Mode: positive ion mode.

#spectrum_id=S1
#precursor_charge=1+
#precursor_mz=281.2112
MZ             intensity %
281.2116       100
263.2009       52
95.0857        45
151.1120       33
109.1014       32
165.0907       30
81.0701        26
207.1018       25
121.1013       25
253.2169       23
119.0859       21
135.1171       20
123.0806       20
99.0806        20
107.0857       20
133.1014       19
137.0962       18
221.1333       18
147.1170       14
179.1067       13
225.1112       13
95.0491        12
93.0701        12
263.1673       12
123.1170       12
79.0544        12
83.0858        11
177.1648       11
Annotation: Fragments: 263.2009 C17H27O2+, 165.0907 C10H13O2+, 151.1120 C10H15O+, 109.1014 C8H13+, 95.0857 C7H11+, 81.0701 C6H9+. Ion formula C17H29O3+; adduct and structure open. (p = 1.00). Retention time: 9.8 min.

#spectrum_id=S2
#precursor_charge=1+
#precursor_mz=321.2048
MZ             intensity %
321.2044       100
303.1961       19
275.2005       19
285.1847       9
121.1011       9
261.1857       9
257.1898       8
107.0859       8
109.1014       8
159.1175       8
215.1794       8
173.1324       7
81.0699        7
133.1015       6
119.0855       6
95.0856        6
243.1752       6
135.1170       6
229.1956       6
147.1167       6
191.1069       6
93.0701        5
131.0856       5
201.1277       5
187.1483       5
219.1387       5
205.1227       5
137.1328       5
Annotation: Peaks explained: 303.1961 C19H27O3+, 285.1847 C19H25O2+, 275.2005 C18H27O2+, 121.1011 C9H13+. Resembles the [M+H-H2O]+ spectrum of 12,15-dihydroxy-7-methyl-8-oxabicyclo[11.3.0]hexadeca-2,10-dien-9-one (CC1CCCC=CC2CC(O)CC2C(O)C=CC(=O)O1, m/z 263.1642); the precursor differs by +C3H6O. That gives C19H29O4+. The scaffold is a hypothesis. Retention time: 9.8 min.

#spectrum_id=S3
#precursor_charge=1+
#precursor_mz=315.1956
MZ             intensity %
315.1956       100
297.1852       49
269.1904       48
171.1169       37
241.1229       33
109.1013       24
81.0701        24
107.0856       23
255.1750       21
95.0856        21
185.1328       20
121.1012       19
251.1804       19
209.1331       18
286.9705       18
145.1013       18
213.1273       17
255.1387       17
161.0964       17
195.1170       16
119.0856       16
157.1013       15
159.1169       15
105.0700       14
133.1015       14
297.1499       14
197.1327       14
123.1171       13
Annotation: Assigned ions: 297.1852 C20H25O2+, 269.1904 C19H25O+, 241.1229 C16H17O2+, 171.1169 C13H15+. Ion formula C20H27O3+; adduct and structure open. (p = 1.00). Retention time: 9.9 min.

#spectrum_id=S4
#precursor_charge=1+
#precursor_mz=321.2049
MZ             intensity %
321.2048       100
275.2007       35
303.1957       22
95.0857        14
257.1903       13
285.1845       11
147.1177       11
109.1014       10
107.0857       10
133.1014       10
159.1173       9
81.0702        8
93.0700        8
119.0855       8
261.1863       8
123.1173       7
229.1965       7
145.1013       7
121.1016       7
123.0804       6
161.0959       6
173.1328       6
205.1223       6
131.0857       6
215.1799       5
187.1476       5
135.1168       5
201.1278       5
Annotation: Assigned ions: 303.1957 C19H27O3+, 285.1845 C19H25O2+, 275.2007 C18H27O2+, 257.1903 C18H25O+, 147.1177 C11H15+, 95.0857 C7H11+. Ion formula C19H29O4+; adduct and structure open. (p = 1.00). Retention time: 9.9 min.

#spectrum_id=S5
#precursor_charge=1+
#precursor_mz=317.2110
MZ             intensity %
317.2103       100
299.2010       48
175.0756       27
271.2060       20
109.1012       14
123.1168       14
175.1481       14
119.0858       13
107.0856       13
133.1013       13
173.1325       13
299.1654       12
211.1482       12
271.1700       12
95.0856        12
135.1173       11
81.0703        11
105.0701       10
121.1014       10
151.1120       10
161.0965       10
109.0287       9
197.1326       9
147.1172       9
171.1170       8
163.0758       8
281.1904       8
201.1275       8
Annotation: Main product ions: 299.2010 C20H27O2+, 175.0756 C11H11O2+. C20H29O3+; most likely C20H28O3 as [M+H]+. No structure assigned. (p = 0.85). Retention time: 10.0 min.
Ranked candidates for C20H28O3 [M+H]+: hydroxyretinoate, CC(C=CC1=C(C)C(O)CCC1(C)C)=CC=CC(C)=CC(=O)O: 49% | CC1=CCCC2(C)OC2CCC(C)=CC2OC(=O)C(C)=C2CC1: 22% | 18-hydroxyretinoate, CC(C=CC1=C(CO)CCCC1(C)C)=CC=CC(C)=CC(=O)O: 5% | other: 24%

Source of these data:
Source given for the study: environmental samples
Instrument: Q Exactive
Method: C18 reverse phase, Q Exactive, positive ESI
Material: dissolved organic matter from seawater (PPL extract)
Extract: solid phase extraction (PPL), methanol
Title: Lab ETNP 2017 and 2018
Accession: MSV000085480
